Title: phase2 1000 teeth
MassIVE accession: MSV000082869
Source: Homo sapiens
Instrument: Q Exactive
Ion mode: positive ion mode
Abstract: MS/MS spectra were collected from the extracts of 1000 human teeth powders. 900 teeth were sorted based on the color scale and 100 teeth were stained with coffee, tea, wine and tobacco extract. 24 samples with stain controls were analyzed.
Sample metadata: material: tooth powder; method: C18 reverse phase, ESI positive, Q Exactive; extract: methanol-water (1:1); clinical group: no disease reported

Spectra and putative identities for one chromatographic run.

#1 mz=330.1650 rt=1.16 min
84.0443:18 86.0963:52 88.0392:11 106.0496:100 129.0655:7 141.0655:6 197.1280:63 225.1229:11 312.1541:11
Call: Ion formula C14H24N3O6+; adduct and structure open. Likely class: Carboxylic acids and derivatives.
Fragment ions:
  84.0443 C4H6NO+
  86.0963 C5H12N+
  88.0392 C3H6NO2+
  106.0496 C3H8NO3+
  129.0655 C5H9N2O2+
  141.0655 C6H9N2O2+
  197.1280 C10H17N2O2+
  225.1229 C11H17N2O3+
  312.1541 C14H22N3O5+ (H2O lost)
Structure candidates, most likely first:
  Glu-Leu-Ser, CC(C)CC(NC(=O)C(N)CCC(=O)O)C(=O)NC(CO)C(=O)O as [M+H-H2O]+ (0.12)
  CC(C)CC(NC(=O)C1CCC(=O)N1)C(=O)NC(CO)C(=O)O as [M+H]+ (in silico) (0.07)
  Glu-Ile-Ser, CCC(C)C(NC(=O)C(N)CCC(=O)O)C(=O)NC(CO)C(=O)O as [M+H-H2O]+ (0.04)
  something else (0.77)

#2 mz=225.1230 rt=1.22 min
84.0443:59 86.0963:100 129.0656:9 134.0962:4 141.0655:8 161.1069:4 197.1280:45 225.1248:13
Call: Ion formula C11H17N2O3+; adduct and structure open. Likely class: Carboxylic acids and derivatives.
Fragment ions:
  84.0443 C4H6NO+
  86.0963 C5H12N+
  129.0656 C5H9N2O2+ (C6H8O lost)
  141.0655 C6H9N2O2+ (C5H8O lost)
  161.1069 C10H13N2+ (CH2O2 + H2O lost)
  197.1280 C10H17N2O2+ (CO lost)
  225.1248 C11H17N2O3+ (precursor)

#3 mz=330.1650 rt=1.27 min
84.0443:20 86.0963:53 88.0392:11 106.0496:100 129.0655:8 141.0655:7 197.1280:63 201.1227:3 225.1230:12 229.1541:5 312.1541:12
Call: Ion formula C14H24N3O6+; adduct and structure open. Likely class: Carboxylic acids and derivatives.
Fragment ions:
  84.0443 C4H6NO+
  86.0963 C5H12N+
  88.0392 C3H6NO2+
  106.0496 C3H8NO3+
  129.0655 C5H9N2O2+
  141.0655 C6H9N2O2+
  197.1280 C10H17N2O2+
  225.1230 C11H17N2O3+
  229.1541 C11H21N2O3+
  312.1541 C14H22N3O5+ (H2O lost)
Structure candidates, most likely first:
  Glu-Leu-Ser, CC(C)CC(NC(=O)C(N)CCC(=O)O)C(=O)NC(CO)C(=O)O as [M+H-H2O]+ (0.12)
  CC(C)CC(NC(=O)C1CCC(=O)N1)C(=O)NC(CO)C(=O)O as [M+H]+ (in silico) (0.07)
  Glu-Ile-Ser, CCC(C)C(NC(=O)C(N)CCC(=O)O)C(=O)NC(CO)C(=O)O as [M+H-H2O]+ (0.04)
  something else (0.77)

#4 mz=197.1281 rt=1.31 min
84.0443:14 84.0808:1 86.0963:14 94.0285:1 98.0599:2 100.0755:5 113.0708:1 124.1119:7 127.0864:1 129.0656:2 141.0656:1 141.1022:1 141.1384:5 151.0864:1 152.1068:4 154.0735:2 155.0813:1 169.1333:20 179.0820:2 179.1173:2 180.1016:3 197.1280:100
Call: Ion formula C10H17N2O2+; adduct and structure open.
Fragment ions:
  84.0443 C4H6NO+
  86.0963 C5H12N+
  98.0599 C5H8NO+ (C5H9NO lost)
  100.0755 C5H10NO+ (C5H7NO lost)
  113.0708 C5H9N2O+ (C5H8O lost)
  124.1119 C8H14N+ (C2H3NO2 lost)
  129.0656 C5H9N2O2+ (C5H8 lost)
  141.0656 C6H9N2O2+ (C4H8 lost)
  141.1384 C8H17N2+ (C2O2 lost)
  151.0864 C8H11N2O+ (C2H6O lost)
  152.1068 C9H14NO+ (CH3NO lost)
  154.0735 C7H10N2O2+•
  155.0813 C7H11N2O2+ (C3H6 lost)
  169.1333 C9H17N2O+ (CO lost)
  179.1173 C10H15N2O+ (H2O lost)
  180.1016 C10H14NO2+ (NH3 lost)
  197.1280 C10H17N2O2+ (precursor)

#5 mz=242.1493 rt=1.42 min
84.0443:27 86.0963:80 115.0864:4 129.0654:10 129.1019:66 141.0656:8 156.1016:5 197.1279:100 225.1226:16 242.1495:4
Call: Ion formula C11H20N3O3+; adduct and structure open. Likely class: Carboxylic acids and derivatives.
Fragment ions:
  84.0443 C4H6NO+
  86.0963 C5H12N+
  129.0654 C5H9N2O2+
  129.1019 C6H13N2O+
  141.0656 C6H9N2O2+
  156.1016 C8H14NO2+ (C3H6N2O lost)
  197.1279 C10H17N2O2+ (CH3NO lost)
  225.1226 C11H17N2O3+ (NH3 lost)
  242.1495 C11H20N3O3+ (precursor)
Structure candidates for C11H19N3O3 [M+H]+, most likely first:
  CC(C)CC1NC(=O)C(CCC(N)=O)NC1=O (0.30)
  CC(C)CC(NC(=O)C1CCC(=O)N1)C(N)=O (0.06)
  CC(C)CC(N)C(=O)NC(=O)C1CCC(=O)N1 (in silico) (0.03)
  something else (0.61)

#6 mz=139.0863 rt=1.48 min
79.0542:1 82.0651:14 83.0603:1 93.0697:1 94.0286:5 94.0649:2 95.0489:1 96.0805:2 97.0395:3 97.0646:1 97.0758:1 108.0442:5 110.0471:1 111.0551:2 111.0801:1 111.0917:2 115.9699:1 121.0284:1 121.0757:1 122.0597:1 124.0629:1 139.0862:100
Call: Ion formula C7H11N2O+; adduct and structure open.
Fragment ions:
  79.0542 C6H7+ (CH4N2O lost)
  82.0651 C5H8N+ (C2H3NO lost)
  83.0603 C4H7N2+ (C3H4O lost)
  94.0286 C5H4NO+ (C2H7N lost)
  94.0649 C6H8N+ (CH3NO lost)
  95.0489 C6H7O+ (CH4N2 lost)
  96.0805 C6H10N+ (HNCO lost)
  97.0395 C4H5N2O+ (C3H6 lost)
  97.0646 C6H9O+ (CH2N2 lost)
  97.0758 C5H9N2+ (C2H2O lost)
  108.0442 C6H6NO+ (CH5N lost)
  111.0551 C5H7N2O+ (C2H4 lost)
  111.0917 C6H11N2+ (CO lost)
  121.0757 C7H9N2+ (H2O lost)
  122.0597 C7H8NO+ (NH3 lost)
  139.0862 C7H11N2O+ (precursor)

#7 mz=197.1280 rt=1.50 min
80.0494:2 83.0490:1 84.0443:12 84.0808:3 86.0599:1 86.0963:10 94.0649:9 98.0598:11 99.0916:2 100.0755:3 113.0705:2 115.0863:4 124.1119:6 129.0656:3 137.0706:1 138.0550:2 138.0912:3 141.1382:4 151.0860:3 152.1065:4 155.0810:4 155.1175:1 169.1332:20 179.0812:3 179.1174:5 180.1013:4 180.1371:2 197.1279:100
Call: Ion formula C10H17N2O2+; adduct and structure open.
Fragment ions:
  80.0494 C5H6N+
  83.0490 C5H7O+
  84.0443 C4H6NO+
  84.0808 C5H10N+
  86.0599 C4H8NO+
  86.0963 C5H12N+
  94.0649 C6H8N+
  98.0598 C5H8NO+ (C5H9NO lost)
  99.0916 C5H11N2+ (C5H6O2 lost)
  100.0755 C5H10NO+ (C5H7NO lost)
  113.0705 C5H9N2O+ (C5H8O lost)
  115.0863 C5H11N2O+ (C5H6O lost)
  124.1119 C8H14N+ (C2H3NO2 lost)
  129.0656 C5H9N2O2+ (C5H8 lost)
  137.0706 C7H9N2O+ (C3H8O lost)
  138.0550 C7H8NO2+ (C3H9N lost)
  138.0912 C8H12NO+ (C2H5NO lost)
  141.1382 C8H17N2+ (C2O2 lost)
  151.0860 C8H11N2O+ (C2H6O lost)
  152.1065 C9H14NO+ (CH3NO lost)
  155.0810 C7H11N2O2+ (C3H6 lost)
  155.1175 C8H15N2O+ (C2H2O lost)
  169.1332 C9H17N2O+ (CO lost)
  179.1174 C10H15N2O+ (H2O lost)
  180.1013 C10H14NO2+ (NH3 lost)
  197.1279 C10H17N2O2+ (precursor)

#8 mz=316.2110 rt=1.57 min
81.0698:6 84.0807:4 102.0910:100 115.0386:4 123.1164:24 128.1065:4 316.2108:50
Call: Ion C16H30NO5+, likely [M+H]+ of C16H29NO5; structure open. Likely class: Fatty Acyls.
Fragment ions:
  81.0698 C6H9+
  84.0807 C5H10N+
  102.0910 C5H12NO+
  115.0386 C5H7O3+
  123.1164 C9H15+
  128.1065 C7H14NO+
  316.2108 C16H30NO5+ (precursor)
Structure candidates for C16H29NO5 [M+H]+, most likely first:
  COC(=O)CCC(=O)OCCN1C(C)(C)CC(O)CC1(C)C (0.11)
  CC1(C)CC(OC(=O)CCCC(=O)O)CC(C)(C)N1CCO (in silico) (0.03)
  COC(=O)CCC(=O)OC1CC(C)(C)N(CCO)C(C)(C)C1 (in silico) (0.03)
  something else (0.83)

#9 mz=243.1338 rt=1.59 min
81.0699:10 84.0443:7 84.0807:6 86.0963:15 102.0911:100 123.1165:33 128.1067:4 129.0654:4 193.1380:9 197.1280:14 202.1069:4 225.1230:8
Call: Ion C11H19N2O4+, likely [M+H]+ of C11H18N2O4; structure open. Likely class: Carboxylic acids and derivatives.
Fragment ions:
  81.0699 C6H9+
  84.0443 C4H6NO+
  84.0807 C5H10N+
  86.0963 C5H12N+
  102.0911 C5H12NO+
  123.1165 C9H15+
  197.1280 C10H17N2O2+ (CH2O2 lost)
  225.1230 C11H17N2O3+ (H2O lost)
Structure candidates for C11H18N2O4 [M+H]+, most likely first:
  CC(C)CC1NC(=O)C(CCC(=O)O)NC1=O (0.15)
  Pyroglutamylleucine, CC(C)CC(NC(=O)C1CCC(=O)N1)C(=O)O (0.06)
  3-(5-butan-2-yl-3,6-dioxopiperazin-2-yl)propanoic acid, CCC(C)C1NC(=O)C(CCC(=O)O)NC1=O (0.04)
  PyroglutamylIsoleucine, CCC(C)C(NC(=O)C1CCC(=O)N1)C(=O)O (0.03)
  something else (0.72)

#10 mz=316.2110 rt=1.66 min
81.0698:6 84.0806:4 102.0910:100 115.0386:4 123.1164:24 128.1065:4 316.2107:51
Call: Ion C16H30NO5+, likely [M+H]+ of C16H29NO5; structure open. Likely class: Fatty Acyls.
Fragment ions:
  81.0698 C6H9+
  84.0806 C5H10N+
  102.0910 C5H12NO+
  115.0386 C5H7O3+
  123.1164 C9H15+
  128.1065 C7H14NO+
  316.2107 C16H30NO5+ (precursor)
Structure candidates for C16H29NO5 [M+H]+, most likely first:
  COC(=O)CCC(=O)OCCN1C(C)(C)CC(O)CC1(C)C (0.11)
  CC1(C)CC(OC(=O)CCCC(=O)O)CC(C)(C)N1CCO (in silico) (0.03)
  COC(=O)CCC(=O)OC1CC(C)(C)N(CCO)C(C)(C)C1 (in silico) (0.03)
  something else (0.83)

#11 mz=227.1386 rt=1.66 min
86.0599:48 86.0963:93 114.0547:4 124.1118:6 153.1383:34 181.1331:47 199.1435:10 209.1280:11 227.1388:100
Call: Ion C11H19N2O3+, likely [M+H]+ of C11H18N2O3; structure open. Likely class: Carboxylic acids and derivatives.
Fragment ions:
  86.0599 C4H8NO+
  86.0963 C5H12N+
  114.0547 C5H8NO2+
  124.1118 C8H14N+
  153.1383 C9H17N2+ (C2H2O3 lost)
  181.1331 C10H17N2O+ (CH2O2 lost)
  199.1435 C10H19N2O2+ (CO lost)
  209.1280 C11H17N2O2+ (H2O lost)
  227.1388 C11H19N2O3+ (precursor)
Structure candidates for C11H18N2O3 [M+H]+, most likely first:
  CC(C)CC1NC(=O)C2C(O)CCN2C1=O (0.27)
  cyclo(L-Leu-L-4-Hyp), CC(C)CC1NC(=O)C2CC(O)CN2C1=O (0.12)
  cyclo(2-Hydroxy-Pro-Leu), CC(C)CC1NC(=O)C2(O)CCCN2C1=O (0.09)
  CCC(C)C1NC(=O)C2C(O)CCN2C1=O (0.06)
  CC(C)CC1N=C(O)C2CCC(O)N2C1=O (0.06)
  something else (0.40)

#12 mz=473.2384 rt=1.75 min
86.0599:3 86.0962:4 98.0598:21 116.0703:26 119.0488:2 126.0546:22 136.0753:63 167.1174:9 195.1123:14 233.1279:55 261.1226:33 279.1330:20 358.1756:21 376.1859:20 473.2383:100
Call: Ion C24H33N4O6+, likely [M+H]+ of C24H32N4O6; structure open. Likely class: Polypeptides.
Fragment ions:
  86.0599 C4H8NO+
  86.0962 C5H12N+
  98.0598 C5H8NO+
  116.0703 C5H10NO2+
  126.0546 C6H8NO2+
  136.0753 C8H10NO+
  167.1174 C9H15N2O+
  195.1123 C10H15N2O2+
  233.1279 C13H17N2O2+
  261.1226 C14H17N2O3+
  279.1330 C14H19N2O4+
  358.1756 C19H24N3O4+
  376.1859 C19H26N3O5+ (C5H7NO lost)
  473.2383 C24H33N4O6+ (precursor)
Structure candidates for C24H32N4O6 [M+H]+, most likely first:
  O=C(O)C1CCCN1C(=O)C(Cc1ccc(O)cc1)NC(=O)C1CCCN1C(=O)C1CCCN1 (in silico) (0.23)
  something else (0.77)

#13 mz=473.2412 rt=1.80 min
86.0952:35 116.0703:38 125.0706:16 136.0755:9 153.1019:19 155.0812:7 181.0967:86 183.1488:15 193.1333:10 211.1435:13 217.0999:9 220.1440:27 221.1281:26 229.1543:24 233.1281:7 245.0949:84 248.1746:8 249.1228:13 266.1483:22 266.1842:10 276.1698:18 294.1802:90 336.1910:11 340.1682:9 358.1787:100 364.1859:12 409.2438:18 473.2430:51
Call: Ion C21H37N4O6S+, likely [M+H]+ of C21H36N4O6S; structure open. Likely class: Polypeptides.
Fragment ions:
  116.0703 C5H10NO2+
  125.0706 C6H9N2O+
  136.0755 C8H10NO+
  153.1019 C8H13N2O+
  155.0812 C7H11N2O2+
  181.0967 C9H13N2O2+
  183.1488 C10H19N2O+
  193.1333 C11H17N2O+
  211.1435 C11H19N2O2+
  220.1440 C12H18N3O+
  221.1281 C12H17N2O2+
  229.1543 C11H21N2O3+
  233.1281 C13H17N2O2+
  248.1746 C14H22N3O+
  249.1228 C13H17N2O3+
  266.1483 C13H20N3O3+
  276.1698 C15H22N3O2+
  294.1802 C15H24N3O3+
  336.1910 C17H26N3O4+
  340.1682 C16H26N3O3S+
  358.1787 C16H28N3O4S+
  364.1859 C18H26N3O5+
  409.2438 C20H33N4O5+ (CH4OS lost)
  473.2430 C21H37N4O6S+ (precursor)
Structure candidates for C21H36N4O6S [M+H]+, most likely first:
  CC(C)CC(NC(=O)C1CCCN1C(=O)C(N)CCS(C)=O)C(=O)N1CCCC1C(=O)O (in silico) (0.15)
  CCC(C)C(NC(=O)C1CCCN1C(=O)C(N)CCS(C)=O)C(=O)N1CCCC1C(=O)O (in silico) (0.05)
  something else (0.80)

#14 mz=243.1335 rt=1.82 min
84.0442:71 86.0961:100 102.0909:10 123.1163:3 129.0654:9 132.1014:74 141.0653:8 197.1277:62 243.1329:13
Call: Ion formula C11H19N2O4+; adduct and structure open. Likely class: Carboxylic acids and derivatives.
Fragment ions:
  84.0442 C4H6NO+
  86.0961 C5H12N+
  102.0909 C5H12NO+
  129.0654 C5H9N2O2+
  132.1014 C6H14NO2+
  141.0653 C6H9N2O2+
  197.1277 C10H17N2O2+ (CH2O2 lost)
  243.1329 C11H19N2O4+ (precursor)

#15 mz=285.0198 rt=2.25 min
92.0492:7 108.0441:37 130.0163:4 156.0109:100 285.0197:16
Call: C10H9ClN4O2S, seen as [M+H]+. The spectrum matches Sulfachloropyridazine, Nc1ccc(S(=O)(=O)Nc2ccc(Cl)nn2)cc1 (MSI level 2). Compound class: Benzene and substituted derivatives.
Fragment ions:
  92.0492 C6H6N+ from *c1ccc(N)cc1
  108.0441 C6H6NO+
  130.0163 C4H5ClN3+ from *Nc1ccc(Cl)nn1
  156.0109 C6H6NO2S+ from *S(=O)(=O)c1ccc(N)cc1
  285.0197 C10H10ClN4O2S+ (precursor)

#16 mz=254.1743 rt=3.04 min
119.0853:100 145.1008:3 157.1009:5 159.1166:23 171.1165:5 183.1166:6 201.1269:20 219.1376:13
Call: Ion C14H24NO3+, likely [M+NH4]+ of C14H20O3; structure open.
Fragment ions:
  119.0853 C9H11+
  157.1009 C12H13+ (C2H11NO3 lost)
  159.1166 C12H15+ (C2H9NO3 lost)
  171.1165 C13H15+ (CH9NO3 lost)
  183.1166 C14H15+ (H9NO3 lost)
  201.1269 C14H17O+ (2 H2O + NH3 lost)
  219.1376 C14H19O2+ (H2O + NH3 lost)

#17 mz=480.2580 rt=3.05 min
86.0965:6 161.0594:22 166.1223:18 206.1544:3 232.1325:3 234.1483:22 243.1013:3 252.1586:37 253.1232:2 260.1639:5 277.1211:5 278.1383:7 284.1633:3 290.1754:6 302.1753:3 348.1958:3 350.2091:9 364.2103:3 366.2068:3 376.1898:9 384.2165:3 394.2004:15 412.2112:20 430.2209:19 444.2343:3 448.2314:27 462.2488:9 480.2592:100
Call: Ion formula C25H38NO8+; adduct and structure open.
Fragment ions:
  86.0965 C5H12N+
  161.0594 C10H9O2+
  166.1223 C10H16NO+
  206.1544 C13H20NO+
  232.1325 C14H18NO2+
  234.1483 C14H20NO2+
  243.1013 C15H15O3+
  252.1586 C14H22NO3+
  260.1639 C16H22NO2+
  278.1383 C15H20NO4+
  284.1633 C18H22NO2+
  290.1754 C17H24NO3+
  302.1753 C18H24NO3+
  348.1958 C23H26NO2+
  350.2091 C23H28NO2+
  364.2103 C20H30NO5+
  366.2068 C23H28NO3+
  376.1898 C24H26NO3+
  384.2165 C23H30NO4+ (C2H8O4 lost)
  394.2004 C24H28NO4+ (CH10O4 lost)
  412.2112 C24H30NO5+ (CH8O3 lost)
  430.2209 C24H32NO6+ (CH6O2 lost)
  448.2314 C24H34NO7+ (CH4O lost)
  462.2488 C25H36NO7+ (H2O lost)
  480.2592 C25H38NO8+ (precursor)

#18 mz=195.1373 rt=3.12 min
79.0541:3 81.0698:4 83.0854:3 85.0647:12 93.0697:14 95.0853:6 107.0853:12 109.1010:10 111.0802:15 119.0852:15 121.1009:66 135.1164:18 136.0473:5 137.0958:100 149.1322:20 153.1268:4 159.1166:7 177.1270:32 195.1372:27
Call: Ion formula C12H19O2+; adduct and structure open.
Fragment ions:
  81.0698 C6H9+
  85.0647 C5H9O+
  93.0697 C7H9+
  95.0853 C7H11+
  107.0853 C8H11+ (C4H8O2 lost)
  109.1010 C8H13+ (C4H6O2 lost)
  111.0802 C7H11O+ (C5H8O lost)
  119.0852 C9H11+ (C3H8O2 lost)
  121.1009 C9H13+ (C3H6O2 lost)
  135.1164 C10H15+ (C2H4O2 lost)
  137.0958 C9H13O+ (C3H6O lost)
  149.1322 C11H17+ (CH2O2 lost)
  159.1166 C12H15+ (2 H2O lost)
  177.1270 C12H17O+ (H2O lost)
  195.1372 C12H19O2+ (precursor)

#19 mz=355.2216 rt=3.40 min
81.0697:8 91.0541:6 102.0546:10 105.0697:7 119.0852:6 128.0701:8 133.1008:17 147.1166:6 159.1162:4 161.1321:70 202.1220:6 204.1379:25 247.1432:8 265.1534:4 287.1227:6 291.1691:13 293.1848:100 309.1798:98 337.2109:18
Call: Ion C18H31N2O5+, likely [M+H]+ of C18H30N2O5; structure open.
Fragment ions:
  81.0697 C6H9+
  91.0541 C7H7+
  102.0546 C4H8NO2+
  105.0697 C8H9+
  119.0852 C9H11+
  128.0701 C6H10NO2+
  133.1008 C10H13+
  147.1166 C11H15+
  159.1162 C12H15+
  161.1321 C12H17+
  204.1379 C13H18NO+
  265.1534 C14H21N2O3+ (C4H10O2 lost)
  291.1691 C16H23N2O3+ (C2H8O2 lost)
  293.1848 C16H25N2O3+ (C2H6O2 lost)
  309.1798 C16H25N2O4+ (C2H6O lost)
  337.2109 C18H29N2O4+ (H2O lost)

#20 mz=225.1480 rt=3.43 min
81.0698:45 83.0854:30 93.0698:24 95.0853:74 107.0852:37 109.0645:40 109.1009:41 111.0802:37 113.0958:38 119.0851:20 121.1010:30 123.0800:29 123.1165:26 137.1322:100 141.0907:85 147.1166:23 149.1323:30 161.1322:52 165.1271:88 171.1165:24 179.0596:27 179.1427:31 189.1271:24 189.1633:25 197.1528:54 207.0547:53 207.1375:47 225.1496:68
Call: Ion formula C13H21O3+; adduct and structure open.
Fragment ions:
  81.0698 C6H9+
  83.0854 C6H11+
  93.0698 C7H9+
  95.0853 C7H11+
  107.0852 C8H11+
  109.0645 C7H9O+
  109.1009 C8H13+
  111.0802 C7H11O+
  113.0958 C7H13O+
  119.0851 C9H11+
  121.1010 C9H13+
  123.0800 C8H11O+
  123.1165 C9H15+
  137.1322 C10H17+ (C3H4O3 lost)
  141.0907 C8H13O2+ (C5H8O lost)
  147.1166 C11H15+ (C2H6O3 lost)
  149.1323 C11H17+ (C2H4O3 lost)
  161.1322 C12H17+ (CH2O2 + H2O lost)
  165.1271 C11H17O+ (C2H4O2 lost)
  171.1165 C13H15+ (3 H2O lost)
  179.1427 C12H19O+ (CH2O2 lost)
  189.1271 C13H17O+ (2 H2O lost)
  197.1528 C12H21O2+ (CO lost)
  207.1375 C13H19O2+ (H2O lost)
  225.1496 C13H21O3+ (precursor)
